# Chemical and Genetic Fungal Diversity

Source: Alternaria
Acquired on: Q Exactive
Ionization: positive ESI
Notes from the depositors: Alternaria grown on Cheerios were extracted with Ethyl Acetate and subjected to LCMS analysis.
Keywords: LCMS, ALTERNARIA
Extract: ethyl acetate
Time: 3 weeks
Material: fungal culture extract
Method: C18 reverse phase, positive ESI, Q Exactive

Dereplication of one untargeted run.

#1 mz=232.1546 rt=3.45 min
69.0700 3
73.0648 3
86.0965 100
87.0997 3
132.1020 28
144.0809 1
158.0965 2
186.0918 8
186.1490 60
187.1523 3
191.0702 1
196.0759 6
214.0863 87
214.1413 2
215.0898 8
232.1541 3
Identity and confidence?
Ion formula C11H22NO4+; adduct and structure open. Likely class: Carboxylic acids and derivatives. Confidence 1.00.
Peak formulas, by exact mass: 86.0965: C5H12N+ loss of C6H10O4; 132.1020: C6H14NO2+ loss of C5H8O2; 186.1490: C10H20NO2+ loss of CH2O2; 232.1541: C11H22NO4+ precursor

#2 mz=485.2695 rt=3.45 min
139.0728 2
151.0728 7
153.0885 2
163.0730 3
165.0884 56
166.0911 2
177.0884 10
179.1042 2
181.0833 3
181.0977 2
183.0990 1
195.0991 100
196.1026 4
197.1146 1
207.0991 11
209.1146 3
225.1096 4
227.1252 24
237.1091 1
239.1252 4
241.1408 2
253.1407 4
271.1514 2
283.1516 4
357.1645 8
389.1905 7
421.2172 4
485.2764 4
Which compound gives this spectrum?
No annotation.

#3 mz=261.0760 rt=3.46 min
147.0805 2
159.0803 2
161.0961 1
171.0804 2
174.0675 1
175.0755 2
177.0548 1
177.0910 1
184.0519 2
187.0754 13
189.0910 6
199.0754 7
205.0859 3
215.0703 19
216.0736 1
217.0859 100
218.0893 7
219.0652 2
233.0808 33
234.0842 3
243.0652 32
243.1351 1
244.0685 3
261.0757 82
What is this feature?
Likely formula C14H12O5 ([M+H]+, ion C14H13O5+). Confidence 0.90.
Peak formulas, by exact mass: 187.0754: C12H11O2+ loss of C2H2O3; 189.0910: C12H13O2+ loss of C2O3; 199.0754: C13H11O2+ loss of CH2O3; 215.0703: C13H11O3+ loss of CH2O2; 217.0859: C13H13O3+ loss of CO2; 233.0808: C13H13O4+ loss of CO; 243.0652: C14H11O4+ loss of H2O; 261.0757: C14H13O5+ precursor
Ranked candidates: 1-deoxyrubralactone, COc1cc(O)c2c(=O)oc3c(c2c1)C(C)CC3=O as [M+H]+ (0.19); Alternarienonic acid, COc1cc(O)c(C(=O)O)c(C2=C(C)CC(O)C2=O)c1 as [M+H-H2O]+ (0.07); other (0.74)

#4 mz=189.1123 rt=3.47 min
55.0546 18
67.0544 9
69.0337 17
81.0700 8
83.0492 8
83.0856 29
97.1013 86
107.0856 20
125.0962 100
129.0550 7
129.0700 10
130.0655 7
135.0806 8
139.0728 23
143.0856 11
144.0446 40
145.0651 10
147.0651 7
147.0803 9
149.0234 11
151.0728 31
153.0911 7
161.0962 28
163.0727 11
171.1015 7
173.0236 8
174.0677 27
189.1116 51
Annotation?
Ion formula C9H17O4+; adduct and structure open. Confidence 1.00.
Peak formulas, by exact mass: 55.0546: C4H7+ loss of C5H10O4; 67.0544: C5H7+ loss of C4H10O4; 69.0337: C4H5O+ loss of C5H12O3; 81.0700: C6H9+ loss of C3H8O4; 83.0492: C5H7O+ loss of C4H10O3; 83.0856: C6H11+ loss of C3H6O4; 97.1013: C7H13+ loss of C2H4O4; 107.0856: C8H11+ loss of CH6O4; 125.0962: C8H13O+ loss of CH2O2 + H2O; 129.0550: C6H9O3+ loss of C3H8O; 135.0806: C9H11O+ loss of 3 H2O; 147.0651: C6H11O4+ loss of C3H6; 153.0911: C9H13O2+ loss of 2 H2O; 171.1015: C9H15O3+ loss of H2O; 189.1116: C9H17O4+ precursor

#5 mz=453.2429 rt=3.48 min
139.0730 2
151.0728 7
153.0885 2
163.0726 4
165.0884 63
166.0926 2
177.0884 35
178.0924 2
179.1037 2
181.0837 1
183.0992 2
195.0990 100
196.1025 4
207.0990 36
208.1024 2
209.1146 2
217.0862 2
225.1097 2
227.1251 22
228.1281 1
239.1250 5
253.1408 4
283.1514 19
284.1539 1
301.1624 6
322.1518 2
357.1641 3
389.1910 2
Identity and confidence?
Unknown.

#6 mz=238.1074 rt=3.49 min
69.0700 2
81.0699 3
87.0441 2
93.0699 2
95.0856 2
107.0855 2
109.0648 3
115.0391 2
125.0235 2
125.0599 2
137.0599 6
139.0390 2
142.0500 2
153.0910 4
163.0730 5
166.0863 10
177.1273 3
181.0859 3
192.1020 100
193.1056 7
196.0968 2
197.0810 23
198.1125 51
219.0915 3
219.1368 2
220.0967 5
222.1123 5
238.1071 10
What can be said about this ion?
Likely formula C12H15NO4 ([M+H]+, ion C12H16NO4+). Confidence 0.78.
Peak formulas, by exact mass: 137.0599: C8H9O2+ loss of C4H7NO2; 153.0910: C9H13O2+ loss of C3H3NO2; 166.0863: C9H12NO2+ loss of C3H4O2; 192.1020: C11H14NO2+ loss of CH2O2; 197.0810: C10H13O4+ loss of C2H3N; 220.0967: C12H14NO3+ loss of H2O; 238.1071: C12H16NO4+ precursor

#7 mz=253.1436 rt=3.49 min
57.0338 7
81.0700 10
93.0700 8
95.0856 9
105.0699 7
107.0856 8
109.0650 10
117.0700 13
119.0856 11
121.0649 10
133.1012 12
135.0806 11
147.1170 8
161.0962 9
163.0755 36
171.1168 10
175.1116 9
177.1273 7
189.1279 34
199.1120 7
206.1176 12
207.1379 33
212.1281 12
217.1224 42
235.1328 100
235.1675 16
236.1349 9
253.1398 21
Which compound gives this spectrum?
Ion formula C14H21O4+; adduct and structure open. Confidence 1.00.
Peak formulas, by exact mass: 57.0338: C3H5O+ loss of C11H16O3; 81.0700: C6H9+ loss of C8H12O4; 93.0700: C7H9+ loss of C7H12O4; 95.0856: C7H11+ loss of C7H10O4; 105.0699: C8H9+ loss of C6H12O4; 107.0856: C8H11+ loss of C6H10O4; 109.0650: C7H9O+ loss of C7H12O3; 117.0700: C9H9+ loss of C5H12O4; 119.0856: C9H11+ loss of C5H10O4; 121.0649: C8H9O+ loss of C6H12O3; 135.0806: C9H11O+ loss of C5H10O3; 147.1170: C11H15+ loss of C3H6O4; 161.0962: C11H13O+ loss of C3H8O3; 163.0755: C10H11O2+ loss of C4H10O2; 171.1168: C13H15+ loss of CH6O4; 175.1116: C12H15O+ loss of C2H6O3; 177.1273: C12H17O+ loss of C2H4O3; 189.1279: C13H17O+ loss of CH2O2 + H2O; 199.1120: C14H15O+ loss of 3 H2O; 207.1379: C13H19O2+ loss of CH2O2; 217.1224: C14H17O2+ loss of 2 H2O; 235.1328: C14H19O3+ loss of H2O

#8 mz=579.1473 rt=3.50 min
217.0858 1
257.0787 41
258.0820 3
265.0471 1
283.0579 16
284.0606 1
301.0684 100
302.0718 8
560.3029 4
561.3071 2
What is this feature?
Ion formula C28H28NaO12+; adduct and structure open. Confidence 0.97.
Peak formulas, by exact mass: 257.0787: C13H14NaO4+; 283.0579: C14H12NaO5+; 301.0684: C14H14NaO6+

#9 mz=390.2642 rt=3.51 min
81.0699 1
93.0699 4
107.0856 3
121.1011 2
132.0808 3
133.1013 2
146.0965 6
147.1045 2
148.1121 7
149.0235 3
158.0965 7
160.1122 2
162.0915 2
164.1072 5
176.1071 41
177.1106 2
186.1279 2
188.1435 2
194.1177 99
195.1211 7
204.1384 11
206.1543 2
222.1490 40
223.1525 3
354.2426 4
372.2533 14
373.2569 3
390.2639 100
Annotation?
Likely formula C23H35NO4 ([M+H]+, ion C23H36NO4+). Confidence 0.85.
Peak formulas, by exact mass: 146.0965: C10H12N+; 148.1121: C10H14N+; 158.0965: C11H12N+; 164.1072: C10H14NO+; 176.1071: C11H14NO+; 194.1177: C11H16NO2+ loss of C12H20O2; 204.1384: C13H18NO+ loss of C10H18O3; 222.1490: C13H20NO2+ loss of C10H16O2; 354.2426: C23H32NO2+ loss of 2 H2O; 372.2533: C23H34NO3+ loss of H2O; 390.2639: C23H36NO4+ precursor

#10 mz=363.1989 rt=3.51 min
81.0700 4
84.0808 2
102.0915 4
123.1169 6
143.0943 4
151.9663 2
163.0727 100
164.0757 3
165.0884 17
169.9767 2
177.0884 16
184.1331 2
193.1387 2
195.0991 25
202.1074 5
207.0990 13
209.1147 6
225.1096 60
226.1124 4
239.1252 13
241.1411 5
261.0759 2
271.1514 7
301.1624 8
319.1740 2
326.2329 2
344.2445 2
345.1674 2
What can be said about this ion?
Likely formula C13H26N6O6 ([M+H]+, ion C13H27N6O6+). Likely class: Organonitrogen compounds. Confidence 0.92.
Peak formulas, by exact mass: 102.0915: C5H12NO+; 163.0727: C6H7N6+; 165.0884: C6H9N6+ loss of C7H18O6; 177.0884: C7H9N6+ loss of C6H18O6; 195.0991: C7H11N6O+ loss of C6H16O5; 202.1074: C9H16NO4+ loss of C4H11N5O2; 241.1411: C9H17N6O2+ loss of C4H10O4; 271.1514: C10H19N6O3+ loss of C3H8O3; 301.1624: C11H21N6O4+ loss of C2H6O2
Ranked candidates for C13H26N6O6 [M+H]+: COCN(CO)c1nc(N(CO)COC)nc(N(COC)COC)n1 (0.47); COCN(COC)c1nc(N(CO)CO)nc(N(COC)COC)n1 (0.21); COCN(CO)c1nc(N(COC)COC)nc(N(CO)C(C)O)n1 (0.03); other (0.29)

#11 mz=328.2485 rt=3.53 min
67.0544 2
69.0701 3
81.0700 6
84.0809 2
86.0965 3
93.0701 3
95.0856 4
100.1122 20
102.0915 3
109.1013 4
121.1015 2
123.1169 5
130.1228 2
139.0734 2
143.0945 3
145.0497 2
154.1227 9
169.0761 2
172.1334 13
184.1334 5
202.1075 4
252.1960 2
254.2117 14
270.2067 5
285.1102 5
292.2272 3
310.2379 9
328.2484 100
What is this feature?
Ion formula C18H34NO4+; adduct and structure open. Confidence 0.99.
Peak formulas, by exact mass: 67.0544: C5H7+; 69.0701: C5H9+; 81.0700: C6H9+; 84.0809: C5H10N+; 86.0965: C5H12N+; 93.0701: C7H9+; 95.0856: C7H11+; 100.1122: C6H14N+; 102.0915: C5H12NO+; 109.1013: C8H13+; 130.1228: C7H16NO+ loss of C11H18O3; 145.0497: C6H9O4+ loss of C12H25N; 154.1227: C9H16NO+ loss of C9H18O3; 172.1334: C9H18NO2+ loss of C9H16O2; 184.1334: C10H18NO2+ loss of C8H16O2; 202.1075: C9H16NO4+ loss of C9H18; 252.1960: C15H26NO2+ loss of C3H8O2; 254.2117: C15H28NO2+ loss of C3H6O2; 270.2067: C15H28NO3+ loss of C3H6O; 292.2272: C18H30NO2+ loss of 2 H2O; 310.2379: C18H32NO3+ loss of H2O; 328.2484: C18H34NO4+ precursor

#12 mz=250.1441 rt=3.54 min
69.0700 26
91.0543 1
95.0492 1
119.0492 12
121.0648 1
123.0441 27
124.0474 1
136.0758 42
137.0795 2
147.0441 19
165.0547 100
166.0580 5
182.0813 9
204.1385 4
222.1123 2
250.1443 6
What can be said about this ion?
Ion formula C14H20NO3+; adduct and structure open. Likely class: Carboxylic acids and derivatives. Confidence 1.00.
Peak formulas, by exact mass: 69.0700: C5H9+ loss of C9H11NO3; 119.0492: C8H7O+ loss of C6H13NO2; 123.0441: C7H7O2+ loss of C7H13NO; 136.0758: C8H10NO+ loss of C6H10O2; 147.0441: C9H7O2+ loss of C5H13NO; 165.0547: C9H9O3+ loss of C5H11N; 182.0813: C9H12NO3+ loss of C5H8; 204.1385: C13H18NO+ loss of CH2O2; 250.1443: C14H20NO3+ precursor
